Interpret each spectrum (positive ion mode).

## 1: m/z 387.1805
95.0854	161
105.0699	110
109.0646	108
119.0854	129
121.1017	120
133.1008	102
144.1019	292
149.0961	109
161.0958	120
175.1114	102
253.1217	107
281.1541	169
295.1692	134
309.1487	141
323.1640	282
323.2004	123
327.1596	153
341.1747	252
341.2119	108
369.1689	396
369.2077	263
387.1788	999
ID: The ion is C22H27O6+. (p = 0.99). Retention 7.8 min.
Peak assignments: m/z 95.0854 C7H11+; m/z 105.0699 C8H9+; m/z 109.0646 C7H9O+; m/z 119.0854 C9H11+; m/z 121.1017 C9H13+; m/z 133.1008 C10H13+; m/z 149.0961 C10H13O+; m/z 161.0958 C11H13O+; m/z 175.1114 C12H15O+; m/z 253.1217 C17H17O2+; m/z 281.1541 C19H21O2+; m/z 295.1692 C20H23O2+ (C2H4O4 lost); m/z 309.1487 C20H21O3+ (C2H6O3 lost); m/z 323.1640 C21H23O3+ (CH2O2 + H2O lost); m/z 327.1596 C20H23O4+ (C2H4O2 lost); m/z 341.1747 C21H25O4+ (CH2O2 lost); m/z 369.1689 C22H25O5+ (H2O lost); m/z 387.1788 C22H27O6+ precursor

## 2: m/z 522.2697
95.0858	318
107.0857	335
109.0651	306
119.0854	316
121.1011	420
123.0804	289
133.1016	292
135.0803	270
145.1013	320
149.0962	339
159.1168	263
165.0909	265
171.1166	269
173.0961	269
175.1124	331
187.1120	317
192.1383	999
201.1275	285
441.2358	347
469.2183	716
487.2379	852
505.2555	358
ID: The ion is C27H40NO9+. (p = 0.98). Retention 7.8 min.
Peak assignments: m/z 95.0858 C7H11+; m/z 107.0857 C8H11+; m/z 109.0651 C7H9O+; m/z 119.0854 C9H11+; m/z 121.1011 C9H13+; m/z 123.0804 C8H11O+; m/z 133.1016 C10H13+; m/z 135.0803 C9H11O+; m/z 145.1013 C11H13+; m/z 149.0962 C10H13O+; m/z 159.1168 C12H15+; m/z 165.0909 C10H13O2+; m/z 171.1166 C13H15+; m/z 173.0961 C12H13O+; m/z 175.1124 C12H15O+; m/z 187.1120 C13H15O+; m/z 192.1383 C12H18NO+; m/z 201.1275 C14H17O+; m/z 441.2358 C22H35NO8+•

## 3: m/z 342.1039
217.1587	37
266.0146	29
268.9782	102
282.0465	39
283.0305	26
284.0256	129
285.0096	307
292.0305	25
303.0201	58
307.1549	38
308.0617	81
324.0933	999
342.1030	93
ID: Not annotated. Retention 7.8 min.

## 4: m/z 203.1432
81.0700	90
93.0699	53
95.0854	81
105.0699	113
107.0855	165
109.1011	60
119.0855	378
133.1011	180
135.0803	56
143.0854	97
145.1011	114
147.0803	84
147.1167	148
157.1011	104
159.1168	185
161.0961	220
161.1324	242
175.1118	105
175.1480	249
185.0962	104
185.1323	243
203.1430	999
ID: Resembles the [M+H-2H2O]+ spectrum of Dihydrojasmonic Acid (CCCCCC1C(=O)CCC1CC(=O)O, m/z 177.1274); the precursor differs by +C2H2. Ion formula C14H19O+. Most simply C2H2 more (two carbons and a double bond), position undetermined. Retention 7.9 min.
Peak assignments: m/z 81.0700 C6H9+; m/z 93.0699 C7H9+; m/z 95.0854 C7H11+; m/z 105.0699 C8H9+ (C6H10O lost); m/z 107.0855 C8H11+ (C6H8O lost); m/z 109.1011 C8H13+ (C6H6O lost); m/z 119.0855 C9H11+ (C5H8O lost); m/z 133.1011 C10H13+ (C4H6O lost); m/z 135.0803 C9H11O+ (C5H8 lost); m/z 143.0854 C11H11+ (C3H8O lost); m/z 145.1011 C11H13+ (C3H6O lost); m/z 147.0803 C10H11O+ (C4H8 lost); m/z 147.1167 C11H15+ (C3H4O lost); m/z 157.1011 C12H13+ (C2H6O lost); m/z 159.1168 C12H15+ (C2H4O lost); m/z 161.0961 C11H13O+ (C3H6 lost); m/z 161.1324 C12H17+ (C2H2O lost); m/z 175.1118 C12H15O+ (C2H4 lost); m/z 175.1480 C13H19+ (CO lost); m/z 185.1323 C14H17+ (H2O lost); m/z 203.1430 C14H19O+ precursor

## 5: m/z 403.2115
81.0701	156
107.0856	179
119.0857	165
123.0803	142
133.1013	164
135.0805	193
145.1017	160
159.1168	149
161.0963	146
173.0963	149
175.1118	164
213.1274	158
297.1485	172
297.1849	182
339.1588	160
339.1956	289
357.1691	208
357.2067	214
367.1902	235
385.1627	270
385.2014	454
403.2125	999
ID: The ion is C23H31O6+. (p = 1.00). Retention 7.9 min.
Peak assignments: m/z 81.0701 C6H9+; m/z 107.0856 C8H11+; m/z 119.0857 C9H11+; m/z 123.0803 C8H11O+; m/z 133.1013 C10H13+; m/z 135.0805 C9H11O+; m/z 145.1017 C11H13+; m/z 159.1168 C12H15+; m/z 161.0963 C11H13O+; m/z 173.0963 C12H13O+; m/z 175.1118 C12H15O+; m/z 213.1274 C15H17O+; m/z 297.1485 C19H21O3+; m/z 297.1849 C20H25O2+; m/z 339.1588 C21H23O4+ (C2H8O2 lost); m/z 339.1956 C22H27O3+ (CH2O2 + H2O lost); m/z 357.1691 C21H25O5+ (C2H6O lost); m/z 357.2067 C22H29O4+ (CH2O2 lost); m/z 367.1902 C23H27O4+ (2 H2O lost); m/z 385.2014 C23H29O5+ (H2O lost); m/z 403.2125 C23H31O6+ precursor

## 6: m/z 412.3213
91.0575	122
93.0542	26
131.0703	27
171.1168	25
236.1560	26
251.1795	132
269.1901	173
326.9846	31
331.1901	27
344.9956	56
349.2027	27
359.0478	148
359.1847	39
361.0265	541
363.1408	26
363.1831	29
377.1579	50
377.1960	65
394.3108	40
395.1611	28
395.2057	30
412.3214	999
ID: No confident match or formula. Retention 8.0 min.

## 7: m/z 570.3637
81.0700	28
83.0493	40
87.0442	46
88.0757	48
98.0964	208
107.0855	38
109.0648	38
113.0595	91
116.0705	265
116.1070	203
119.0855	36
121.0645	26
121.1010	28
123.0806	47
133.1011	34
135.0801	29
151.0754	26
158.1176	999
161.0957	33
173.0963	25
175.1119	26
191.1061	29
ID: The ion is C30H52NO9+. Likely class: Organooxygen compounds. (p = 0.98). Retention 8.1 min.
Peak assignments: m/z 83.0493 C5H7O+; m/z 87.0442 C4H7O2+; m/z 88.0757 C4H10NO+; m/z 98.0964 C6H12N+; m/z 113.0595 C6H9O2+; m/z 116.0705 C5H10NO2+; m/z 116.1070 C6H14NO+; m/z 123.0806 C8H11O+; m/z 158.1176 C8H16NO2+

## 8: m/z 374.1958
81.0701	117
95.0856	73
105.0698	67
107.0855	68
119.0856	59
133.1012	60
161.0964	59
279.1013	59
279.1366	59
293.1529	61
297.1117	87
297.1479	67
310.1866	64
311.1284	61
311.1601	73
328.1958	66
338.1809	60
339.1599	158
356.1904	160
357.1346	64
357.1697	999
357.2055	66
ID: Best ion formula, uncertain: C21H28NO5+. (p = 0.82). Retention 8.1 min.
Peak assignments: m/z 81.0701 C6H9+; m/z 95.0856 C7H11+; m/z 105.0698 C8H9+; m/z 107.0855 C8H11+; m/z 119.0856 C9H11+; m/z 133.1012 C10H13+; m/z 161.0964 C11H13O+; m/z 279.1013 C18H15O3+ (C3H13NO2 lost); m/z 293.1529 C20H21O2+ (CH7NO3 lost); m/z 297.1117 C18H17O4+ (C3H11NO lost); m/z 297.1479 C19H21O3+ (C2H7NO2 lost); m/z 311.1284 C19H19O4+ (C2H9NO lost); m/z 339.1599 C21H23O4+ (H2O + NH3 lost); m/z 357.1697 C21H25O5+ (NH3 lost)

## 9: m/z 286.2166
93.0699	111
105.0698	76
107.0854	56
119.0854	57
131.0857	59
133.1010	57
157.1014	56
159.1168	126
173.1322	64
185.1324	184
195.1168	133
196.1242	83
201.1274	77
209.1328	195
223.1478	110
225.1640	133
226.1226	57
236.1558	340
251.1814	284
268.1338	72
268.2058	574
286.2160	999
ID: The ion is C19H28NO+. (p = 0.91). Retention 8.2 min.
Peak assignments: m/z 93.0699 C7H9+; m/z 105.0698 C8H9+; m/z 107.0854 C8H11+; m/z 119.0854 C9H11+; m/z 131.0857 C10H11+; m/z 133.1010 C10H13+; m/z 157.1014 C12H13+; m/z 159.1168 C12H15+; m/z 173.1322 C13H17+; m/z 185.1324 C14H17+; m/z 196.1242 C15H16+•; m/z 201.1274 C14H17O+ (C5H11N lost); m/z 209.1328 C16H17+ (C3H11NO lost); m/z 223.1478 C17H19+ (C2H9NO lost); m/z 225.1640 C17H21+ (C2H7NO lost); m/z 236.1558 C18H20+•; m/z 268.2058 C19H26N+ (H2O lost); m/z 286.2160 C19H28NO+ precursor
Ranked candidates for C19H27NO [M+H]+: CC12C=CC(O)CC1=CC=C1C2CCC2(C)C(N)CCC12 0.17; CC12C=CC(N)CC1=CC=C1C2CCC2(C)C(O)CCC12 0.06; not listed 0.77

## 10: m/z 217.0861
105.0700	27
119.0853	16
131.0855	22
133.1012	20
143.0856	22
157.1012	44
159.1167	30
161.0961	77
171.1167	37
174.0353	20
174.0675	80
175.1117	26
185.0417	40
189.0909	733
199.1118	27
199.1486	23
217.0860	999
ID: The ion is C13H13O3+. (p = 1.00). Retention 8.2 min.
Peak assignments: m/z 161.0961 C11H13O+ (C2O2 lost); m/z 174.0675 C11H10O2+•; m/z 189.0909 C12H13O2+ (CO lost); m/z 217.0860 C13H13O3+ precursor

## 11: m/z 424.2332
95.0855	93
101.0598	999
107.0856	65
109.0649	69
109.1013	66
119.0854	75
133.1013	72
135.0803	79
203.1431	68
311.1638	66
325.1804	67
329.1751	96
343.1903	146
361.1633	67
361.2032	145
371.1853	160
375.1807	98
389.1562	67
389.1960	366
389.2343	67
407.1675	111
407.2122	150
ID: Likely formula C22H30O7 ([M+NH4]+, ion C22H34NO7+). (p = 0.96). Retention 8.3 min.
Peak assignments: m/z 95.0855 C7H11+; m/z 101.0598 C5H9O2+; m/z 107.0856 C8H11+; m/z 109.0649 C7H9O+; m/z 109.1013 C8H13+; m/z 119.0854 C9H11+; m/z 133.1013 C10H13+; m/z 135.0803 C9H11O+; m/z 203.1431 C14H19O+; m/z 311.1638 C20H23O3+; m/z 325.1804 C21H25O3+ (CH9NO4 lost); m/z 329.1751 C20H25O4+ (C2H9NO3 lost); m/z 343.1903 C21H27O4+ (CH7NO3 lost); m/z 371.1853 C22H27O5+ (2 H2O + NH3 lost); m/z 375.1807 C21H27O6+ (CH7NO lost); m/z 389.1960 C22H29O6+ (H2O + NH3 lost)

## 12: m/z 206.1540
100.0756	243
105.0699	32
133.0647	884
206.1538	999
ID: Likely formula C13H19NO ([M+H]+, ion C13H20NO+). (p = 0.99). Retention 8.5 min.
Peak assignments: m/z 100.0756 C5H10NO+; m/z 133.0647 C9H9O+ (C4H11N lost); m/z 206.1538 C13H20NO+ precursor

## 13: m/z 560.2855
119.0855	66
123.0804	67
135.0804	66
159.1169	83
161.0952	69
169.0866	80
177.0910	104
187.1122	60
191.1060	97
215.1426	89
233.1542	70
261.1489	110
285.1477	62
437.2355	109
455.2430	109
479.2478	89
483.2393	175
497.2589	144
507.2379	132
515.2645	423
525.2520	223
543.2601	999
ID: Likely formula C30H38O9 ([M+NH4]+, ion C30H42NO9+). (p = 0.98). Retention 8.5 min.
Peak assignments: m/z 119.0855 C9H11+; m/z 123.0804 C8H11O+; m/z 135.0804 C9H11O+; m/z 159.1169 C12H15+; m/z 161.0952 C11H13O+; m/z 169.0866 C9H13O3+; m/z 177.0910 C11H13O2+; m/z 187.1122 C13H15O+; m/z 191.1060 C12H15O2+; m/z 215.1426 C15H19O+; m/z 233.1542 C15H21O2+; m/z 261.1489 C16H21O3+; m/z 285.1477 C18H21O3+; m/z 455.2430 C27H35O6+; m/z 507.2379 C30H35O7+ (2 H2O + NH3 lost); m/z 515.2645 C29H39O8+ (CH3NO lost); m/z 543.2601 C30H39O9+ (NH3 lost)

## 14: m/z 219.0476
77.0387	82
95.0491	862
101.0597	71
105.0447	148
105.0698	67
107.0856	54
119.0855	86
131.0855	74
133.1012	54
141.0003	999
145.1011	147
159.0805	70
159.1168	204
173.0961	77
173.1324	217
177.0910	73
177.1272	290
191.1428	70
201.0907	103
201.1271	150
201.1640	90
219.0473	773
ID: [M+H]+ of C12H10O2S: Diphenylsulfone, O=S(=O)(c1ccccc1)c1ccccc1. (p = 0.93). Retention 8.6 min.
Peak assignments: m/z 77.0387 C6H5+ phenyl; m/z 95.0491 C6H7O+; m/z 105.0698 C8H9+; m/z 119.0855 C9H11+ (C3O2S lost); m/z 131.0855 C10H11+ (C2O2S lost); m/z 141.0003 C6H5O2S+ (piece *S(=O)(=O)c1ccccc1); m/z 159.0805 C11H11O+ (COS lost); m/z 219.0473 C12H11O2S+ precursor
Ranked candidates for C12H10O2S [M+H]+: Diphenylsulfone, O=S(=O)(c1ccccc1)c1ccccc1 0.93; not listed 0.07

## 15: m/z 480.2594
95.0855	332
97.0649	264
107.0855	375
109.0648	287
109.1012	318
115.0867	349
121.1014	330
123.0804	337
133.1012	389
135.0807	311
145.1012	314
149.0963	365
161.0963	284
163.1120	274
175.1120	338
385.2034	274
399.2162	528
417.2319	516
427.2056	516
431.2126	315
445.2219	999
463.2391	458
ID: Likely formula C25H34O8 ([M+NH4]+, ion C25H38NO8+). (p = 0.94). Retention 8.7 min.
Peak assignments: m/z 95.0855 C7H11+; m/z 97.0649 C6H9O+; m/z 107.0855 C8H11+; m/z 109.0648 C7H9O+; m/z 109.1012 C8H13+; m/z 121.1014 C9H13+; m/z 123.0804 C8H11O+; m/z 133.1012 C10H13+; m/z 135.0807 C9H11O+; m/z 145.1012 C11H13+; m/z 149.0963 C10H13O+; m/z 161.0963 C11H13O+; m/z 163.1120 C11H15O+; m/z 175.1120 C12H15O+; m/z 399.2162 C24H31O5+ (CH7NO3 lost); m/z 445.2219 C25H33O7+ (H2O + NH3 lost)

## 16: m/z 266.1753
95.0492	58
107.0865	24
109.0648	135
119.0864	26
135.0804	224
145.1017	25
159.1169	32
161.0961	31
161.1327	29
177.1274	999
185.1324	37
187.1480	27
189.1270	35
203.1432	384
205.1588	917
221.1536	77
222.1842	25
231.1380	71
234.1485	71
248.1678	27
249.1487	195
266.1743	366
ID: The ion is C15H24NO3+. (p = 1.00). Retention 8.7 min.
Peak assignments: m/z 95.0492 C6H7O+; m/z 109.0648 C7H9O+; m/z 135.0804 C9H11O+; m/z 177.1274 C12H17O+ (C3H7NO2 lost); m/z 203.1432 C14H19O+ (CH5NO2 lost); m/z 205.1588 C14H21O+ (CH3NO2 lost); m/z 221.1536 C14H21O2+ (CH3NO lost); m/z 231.1380 C15H19O2+ (H2O + NH3 lost); m/z 234.1485 C14H20NO2+ (CH4O lost); m/z 249.1487 C15H21O3+ (NH3 lost); m/z 266.1743 C15H24NO3+ precursor

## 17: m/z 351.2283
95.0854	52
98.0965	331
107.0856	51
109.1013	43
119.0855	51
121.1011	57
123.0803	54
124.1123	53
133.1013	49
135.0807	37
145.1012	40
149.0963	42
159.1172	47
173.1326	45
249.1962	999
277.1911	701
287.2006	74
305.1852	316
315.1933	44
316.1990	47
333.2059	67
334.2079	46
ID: The ion is C19H31N2O4+. (p = 1.00). Retention 8.8 min.
Peak assignments: m/z 95.0854 C7H11+; m/z 98.0965 C6H12N+; m/z 107.0856 C8H11+; m/z 109.1013 C8H13+; m/z 119.0855 C9H11+; m/z 121.1011 C9H13+; m/z 123.0803 C8H11O+; m/z 124.1123 C8H14N+; m/z 133.1013 C10H13+; m/z 149.0963 C10H13O+; m/z 159.1172 C12H15+; m/z 173.1326 C13H17+; m/z 249.1962 C15H25N2O+; m/z 277.1911 C16H25N2O2+ (C3H6O2 lost); m/z 305.1852 C17H25N2O3+ (C2H6O lost)

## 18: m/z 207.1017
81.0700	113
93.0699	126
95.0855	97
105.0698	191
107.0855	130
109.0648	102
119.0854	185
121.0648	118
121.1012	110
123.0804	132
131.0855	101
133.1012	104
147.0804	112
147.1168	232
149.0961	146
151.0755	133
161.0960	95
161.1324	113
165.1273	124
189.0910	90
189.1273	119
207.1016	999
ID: The ion is C12H15O3+. (p = 1.00). Retention 8.8 min.
Peak assignments: m/z 81.0700 C6H9+; m/z 93.0699 C7H9+; m/z 95.0855 C7H11+; m/z 105.0698 C8H9+; m/z 107.0855 C8H11+; m/z 109.0648 C7H9O+ (C5H6O2 lost); m/z 119.0854 C9H11+ (C3H4O3 lost); m/z 121.0648 C8H9O+ (C4H6O2 lost); m/z 121.1012 C9H13+ (C3H2O3 lost); m/z 123.0804 C8H11O+ (C4H4O2 lost); m/z 131.0855 C10H11+ (C2H4O3 lost); m/z 133.1012 C10H13+ (C2H2O3 lost); m/z 147.0804 C10H11O+ (C2H4O2 lost); m/z 149.0961 C10H13O+ (C2H2O2 lost); m/z 151.0755 C9H11O2+ (C3H4O lost); m/z 161.0960 C11H13O+ (CH2O2 lost); m/z 189.0910 C12H13O2+ (H2O lost); m/z 207.1016 C12H15O3+ precursor

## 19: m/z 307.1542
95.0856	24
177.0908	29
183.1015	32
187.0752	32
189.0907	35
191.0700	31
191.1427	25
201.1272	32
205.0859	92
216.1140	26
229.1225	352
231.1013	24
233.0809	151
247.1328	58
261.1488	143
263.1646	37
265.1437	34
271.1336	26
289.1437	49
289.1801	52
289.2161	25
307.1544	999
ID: Likely formula C17H22O5 ([M+H]+, ion C17H23O5+). (p = 0.80). Retention 8.9 min.
Peak assignments: m/z 95.0856 C7H11+; m/z 177.0908 C11H13O2+; m/z 183.1015 C10H15O3+; m/z 187.0752 C12H11O2+; m/z 189.0907 C12H13O2+; m/z 191.0700 C11H11O3+; m/z 191.1427 C13H19O+; m/z 201.1272 C14H17O+; m/z 205.0859 C12H13O3+; m/z 229.1225 C15H17O2+ (C2H6O3 lost); m/z 231.1013 C14H15O3+ (C3H8O2 lost); m/z 233.0809 C13H13O4+ (C4H10O lost); m/z 247.1328 C15H19O3+ (C2H4O2 lost); m/z 261.1488 C16H21O3+ (CH2O2 lost); m/z 263.1646 C16H23O3+ (CO2 lost); m/z 265.1437 C15H21O4+ (C2H2O lost); m/z 271.1336 C17H19O3+ (2 H2O lost); m/z 289.1437 C17H21O4+ (H2O lost); m/z 307.1544 C17H23O5+ precursor

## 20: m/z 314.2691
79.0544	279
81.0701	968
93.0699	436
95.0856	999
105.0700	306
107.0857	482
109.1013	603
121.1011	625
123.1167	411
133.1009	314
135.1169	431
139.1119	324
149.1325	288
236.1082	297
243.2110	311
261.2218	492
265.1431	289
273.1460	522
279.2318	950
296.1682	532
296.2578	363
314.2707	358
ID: The ion is C18H36NO3+. (p = 1.00). Retention 9.0 min.
Peak assignments: m/z 79.0544 C6H7+; m/z 81.0701 C6H9+; m/z 93.0699 C7H9+; m/z 95.0856 C7H11+; m/z 105.0700 C8H9+; m/z 107.0857 C8H11+; m/z 109.1013 C8H13+; m/z 121.1011 C9H13+; m/z 123.1167 C9H15+; m/z 133.1009 C10H13+; m/z 135.1169 C10H15+; m/z 139.1119 C9H15O+; m/z 149.1325 C11H17+; m/z 243.2110 C18H27+ (H9NO3 lost); m/z 261.2218 C18H29O+ (2 H2O + NH3 lost); m/z 279.2318 C18H31O2+ (H2O + NH3 lost); m/z 296.2578 C18H34NO2+ (H2O lost); m/z 314.2707 C18H36NO3+ precursor

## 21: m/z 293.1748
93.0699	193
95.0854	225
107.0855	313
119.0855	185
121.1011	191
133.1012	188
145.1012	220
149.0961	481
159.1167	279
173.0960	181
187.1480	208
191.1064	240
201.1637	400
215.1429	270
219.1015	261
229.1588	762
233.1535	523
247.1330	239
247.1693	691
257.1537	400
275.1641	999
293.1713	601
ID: No confident match or formula. Retention 9.1 min.

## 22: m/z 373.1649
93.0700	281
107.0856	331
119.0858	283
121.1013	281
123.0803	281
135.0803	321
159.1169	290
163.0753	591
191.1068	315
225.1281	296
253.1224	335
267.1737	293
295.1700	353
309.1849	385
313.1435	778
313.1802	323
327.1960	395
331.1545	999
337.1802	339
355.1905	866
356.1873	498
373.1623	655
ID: The ion is C21H25O6+. (p = 0.91). Retention 9.2 min.
Peak assignments: m/z 93.0700 C7H9+; m/z 107.0856 C8H11+; m/z 119.0858 C9H11+; m/z 121.1013 C9H13+; m/z 123.0803 C8H11O+; m/z 135.0803 C9H11O+; m/z 159.1169 C12H15+; m/z 163.0753 C10H11O2+; m/z 191.1068 C12H15O2+; m/z 225.1281 C16H17O+; m/z 253.1224 C17H17O2+; m/z 267.1737 C19H23O+; m/z 295.1700 C20H23O2+ (CH2O4 lost); m/z 313.1435 C19H21O4+ (C2H4O2 lost); m/z 331.1545 C19H23O5+ (C2H2O lost); m/z 373.1623 C21H25O6+ precursor

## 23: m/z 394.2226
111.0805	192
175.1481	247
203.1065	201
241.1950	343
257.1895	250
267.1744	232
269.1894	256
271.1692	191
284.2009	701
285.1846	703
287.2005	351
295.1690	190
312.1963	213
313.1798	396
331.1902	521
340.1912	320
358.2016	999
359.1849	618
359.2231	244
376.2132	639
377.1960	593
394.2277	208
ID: The ion is C21H32NO6+. (p = 0.96). Retention 9.2 min.
Peak assignments: m/z 111.0805 C7H11O+; m/z 175.1481 C13H19+; m/z 203.1065 C13H15O2+; m/z 241.1950 C18H25+; m/z 257.1895 C18H25O+; m/z 267.1744 C19H23O+; m/z 269.1894 C19H25O+; m/z 271.1692 C18H23O2+; m/z 284.2009 C19H26NO+; m/z 285.1846 C19H25O2+; m/z 287.2005 C19H27O2+; m/z 295.1690 C20H23O2+ (CH9NO4 lost); m/z 312.1963 C20H26NO2+ (CH6O4 lost); m/z 313.1798 C20H25O3+ (CH7NO3 lost); m/z 331.1902 C20H27O4+ (CH5NO2 lost); m/z 340.1912 C21H26NO3+ (3 H2O lost); m/z 358.2016 C21H28NO4+ (2 H2O lost); m/z 359.1849 C21H27O5+ (H2O + NH3 lost); m/z 377.1960 C21H29O6+ (NH3 lost)

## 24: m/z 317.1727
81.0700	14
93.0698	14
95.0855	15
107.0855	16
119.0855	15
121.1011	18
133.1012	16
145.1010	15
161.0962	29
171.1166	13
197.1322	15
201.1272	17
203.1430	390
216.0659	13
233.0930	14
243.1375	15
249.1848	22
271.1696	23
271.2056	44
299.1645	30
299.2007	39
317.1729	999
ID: The ion is C17H26NaO4+. Another ion of the same compound would help confirm this. (p = 0.93). Retention 9.2 min.
Peak assignments: m/z 107.0855 C8H11+; m/z 121.1011 C9H13+; m/z 133.1012 C10H13+; m/z 161.0962 C11H13O+; m/z 201.1272 C14H17O+; m/z 203.1430 C14H19O+; m/z 249.1848 C16H25O2+ (CHNaO2 lost); m/z 317.1729 C17H26NaO4+ precursor

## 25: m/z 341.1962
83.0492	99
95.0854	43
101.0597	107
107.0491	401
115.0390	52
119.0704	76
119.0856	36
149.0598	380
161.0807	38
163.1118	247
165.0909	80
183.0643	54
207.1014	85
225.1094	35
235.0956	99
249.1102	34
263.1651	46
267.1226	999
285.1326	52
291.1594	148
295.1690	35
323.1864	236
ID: The ion is C18H29O6+. (p = 0.98). Retention 9.4 min.
Peak assignments: m/z 83.0492 C5H7O+; m/z 95.0854 C7H11+; m/z 101.0597 C5H9O2+; m/z 107.0491 C7H7O+; m/z 115.0390 C5H7O3+; m/z 119.0704 C5H11O3+; m/z 149.0598 C9H9O2+; m/z 163.1118 C11H15O+; m/z 165.0909 C10H13O2+; m/z 183.0643 C9H11O4+; m/z 207.1014 C12H15O3+; m/z 267.1226 C14H19O5+ (C4H10O lost); m/z 285.1326 C14H21O6+ (C4H8 lost); m/z 291.1594 C17H23O4+ (CH6O2 lost)

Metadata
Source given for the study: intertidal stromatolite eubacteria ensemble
Acquired on: Q Exactive
Preparation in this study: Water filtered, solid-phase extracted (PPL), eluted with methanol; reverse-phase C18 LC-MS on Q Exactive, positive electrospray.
Run details: site: S1; setting: stromatolite barrage pool; method: C18 reverse phase, positive ESI, Q Exactive; material: pool water (dissolved organic matter)
Study: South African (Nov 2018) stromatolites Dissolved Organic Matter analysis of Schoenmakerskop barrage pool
